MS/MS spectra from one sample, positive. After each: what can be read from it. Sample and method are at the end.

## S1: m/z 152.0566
109.051[0.8] C4H5N4+ (loss of HNCO)
110.035[3.4] C4H4N3O+ (loss of CH2N2)
128.045[3.2]
135.030[2.1] C5H3N4O+ (loss of NH3)
152.057[100.0] C5H6N5O+ (precursor)
What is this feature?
Composition C5H6N5O+; not identified further. Estimated probability 1.00. It comes off at 0.4 min.

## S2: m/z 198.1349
69.009[1.5] C2HN2O+ (loss of C6H15N3)
86.035[10.1]
114.066[7.1] C4H8N3O+ (loss of C4H8N2)
128.082[2.5] C5H10N3O+ (loss of C3H6N2)
156.088[51.5] C5H10N5O+ (loss of C3H6)
174.985[4.6]
198.135[100.0] C8H16N5O+ (precursor)
Best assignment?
Atrazine-2-hydroxy, C8H15N5O, [M+H]+, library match (level 2). SMILES CCNc1nc(=O)nc(NC(C)C)[nH]1. It comes off at 2.2 min.

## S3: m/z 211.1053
73.029[2.4]
84.960[4.7]
85.028[2.5]
98.975[2.9]
108.042[28.6] C4H7NNaO+ (loss of C4H9NO2)
110.012[2.2]
116.986[2.8]
124.037[100.0] C4H7NNaO2+ (loss of C4H9NO)
146.023[2.2]
152.032[77.3] C5H7NNaO3+ (loss of C3H9N)
158.996[2.6]
170.033[2.1]
191.039[3.3]
211.105[46.3] C8H16N2NaO3+ (precursor)
What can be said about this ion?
Ion C8H16N2NaO3+, likely [M+Na]+ of C8H16N2O3; structure open. Estimated probability 0.96. It comes off at 0.3 min.
Candidates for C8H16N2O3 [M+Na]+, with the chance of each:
  DIBOA tetrahexose, C[N+](C)(C)C(CCC(N)=O)C(=O)[O-], p=25%
  other, p=75%

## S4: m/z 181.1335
55.055[16.8] C4H7+ (loss of C6H10N2O)
63.943[4.0]
66.086[3.9]
66.912[5.4]
72.081[28.5] C4H10N+ (loss of C6H7NO)
79.054[4.5] C6H7+ (loss of C4H10N2O)
83.049[100.0] C5H7O+ (loss of C5H10N2)
116.972[6.7]
135.080[5.7] C9H11O+ (loss of CH6N2)
154.122[27.6] C9H16NO+ (loss of HCN)
163.112[6.2]
What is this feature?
Composition C10H17N2O+; not identified further. Estimated probability 1.00. It comes off at 2.9 min.

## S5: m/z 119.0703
58.066[2.8]
59.050[100.0] C3H7O+ (loss of C2H4O2)
59.073[2.6]
60.077[4.6]
69.034[5.9] C4H5O+ (loss of CH6O2)
87.044[17.9] C4H7O2+ (loss of CH4O)
91.054[19.8]
101.060[5.7] C5H9O2+ (loss of H2O)
117.070[4.6]
Which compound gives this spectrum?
Ion C5H11O3+, likely [M+H]+ of C5H10O3; structure open. Estimated probability 0.99. It comes off at 3.7 min.
Candidates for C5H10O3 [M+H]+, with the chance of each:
  COC(=O)CC(C)O, p=12%
  3-hydroxypentanoic acid, CCC(O)CC(=O)O, p=10%
  3-methoxybutanoic acid, COC(C)CC(=O)O, p=5%
  other, p=73%

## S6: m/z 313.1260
209.078[27.8] C9H14NaO4+ (loss of C4H8O3)
213.073[24.2] C8H14NaO5+ (loss of C5H8O2)
266.911[6.6]
313.125[100.0] C13H22NaO7+ (precursor)
What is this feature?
Composition C13H22NaO7+; not identified further. Estimated probability 0.97. It comes off at 3.6 min.
Candidates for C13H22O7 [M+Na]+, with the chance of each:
  COC(=O)CC(C)OC(=O)CC(C)OC(=O)CC(C)O, p=13%
  other, p=87%

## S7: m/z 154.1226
55.055[47.3] C4H7+ (loss of C5H9NO)
72.081[22.2] C4H10N+ (loss of C5H6O)
73.886[2.3]
83.049[100.0] C5H7O+ (loss of C4H9N)
147.151[2.2]
148.977[3.1]
154.123[7.4] C9H16NO+ (precursor)
Best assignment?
Composition C9H16NO+; not identified further. Estimated probability 1.00. It comes off at 3.4 min.

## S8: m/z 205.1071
59.050[100.0] C3H7O+ (loss of C6H10O4)
69.034[16.4] C4H5O+ (loss of C5H12O4)
87.044[83.0] C4H7O2+ (loss of C5H10O3)
101.060[68.0] C5H9O2+ (loss of C4H8O3)
105.055[9.7] C4H9O3+ (loss of C5H8O2)
105.070[2.1]
113.964[9.5]
119.070[36.2] C5H11O3+ (loss of C4H6O2)
131.975[3.9]
145.100[2.5]
178.120[2.2]
What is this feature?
Ion C9H17O5+, likely [M+H]+ of C9H16O5; structure open. Estimated probability 0.98. It comes off at 3.7 min.
Candidates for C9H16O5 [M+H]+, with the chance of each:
  [(2R)-4-methoxy-4-oxobutan-2-yl] (3R)-3-hydroxybutanoate, COC(=O)CC(C)OC(=O)CC(C)O (in silico), p=11%
  other, p=89%

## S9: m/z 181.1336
55.055[10.9] C4H7+ (loss of C6H10N2O)
56.965[2.4]
72.081[28.5] C4H10N+ (loss of C6H7NO)
83.049[100.0] C5H7O+ (loss of C5H10N2)
111.080[2.7]
116.972[9.3]
121.101[7.7] C9H13+ (loss of CH4N2O)
123.081[4.7] C8H11O+ (loss of C2H6N2)
139.987[3.3]
154.122[26.7] C9H16NO+ (loss of HCN)
163.111[5.0]
What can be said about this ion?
Composition C10H17N2O+; not identified further. Estimated probability 1.00. It comes off at 3.4 min.

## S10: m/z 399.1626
52.038[3.8]
64.978[8.6]
70.034[4.8]
209.079[37.9] C9H14NaO4+ (loss of C8H14O5)
213.073[47.6] C8H14NaO5+ (loss of C9H14O4)
262.922[6.8]
299.110[22.1] C12H20NaO7+ (loss of C5H8O2)
399.162[100.0] C17H28NaO9+ (precursor)
What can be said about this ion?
Ion C17H28NaO9+, likely [M+Na]+ of C17H28O9; structure open. Likely class: Carboxylic acids and derivatives. Estimated probability 0.94. It comes off at 4.3 min.

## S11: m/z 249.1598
79.054[3.7]
81.070[2.7]
86.060[15.6] C4H8NO+ (loss of C10H13NO)
98.060[11.4] C5H8NO+ (loss of C9H13NO)
136.112[4.3] C9H14N+ (loss of C5H7NO2)
164.107[100.0] C10H14NO+ (loss of C4H7NO)
249.162[4.3] C14H21N2O2+ (precursor)
What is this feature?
Ion C14H21N2O2+, likely [M+H]+ of C14H20N2O2; structure open. Estimated probability 0.84. It comes off at 3.0 min.

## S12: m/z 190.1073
58.066[3.8] C3H8N+ (loss of C5H8O4)
59.073[4.5]
60.081[69.7] C3H10N+ (loss of C5H6O4)
61.085[2.8]
85.028[44.0] C4H5O2+ (loss of C4H11NO2)
103.039[3.4] C4H7O3+ (loss of C4H9NO)
130.050[7.0] C5H8NO3+ (loss of C3H8O)
130.977[3.1]
131.034[21.8] C5H7O4+ (loss of C3H9N)
131.053[10.3]
190.107[100.0] C8H16NO4+ (precursor)
Which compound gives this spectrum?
Composition C8H16NO4+; not identified further. Estimated probability 1.00. It comes off at 0.3 min.

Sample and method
Source given for the study: environmental samples
MS platform: Q Exactive
Preparation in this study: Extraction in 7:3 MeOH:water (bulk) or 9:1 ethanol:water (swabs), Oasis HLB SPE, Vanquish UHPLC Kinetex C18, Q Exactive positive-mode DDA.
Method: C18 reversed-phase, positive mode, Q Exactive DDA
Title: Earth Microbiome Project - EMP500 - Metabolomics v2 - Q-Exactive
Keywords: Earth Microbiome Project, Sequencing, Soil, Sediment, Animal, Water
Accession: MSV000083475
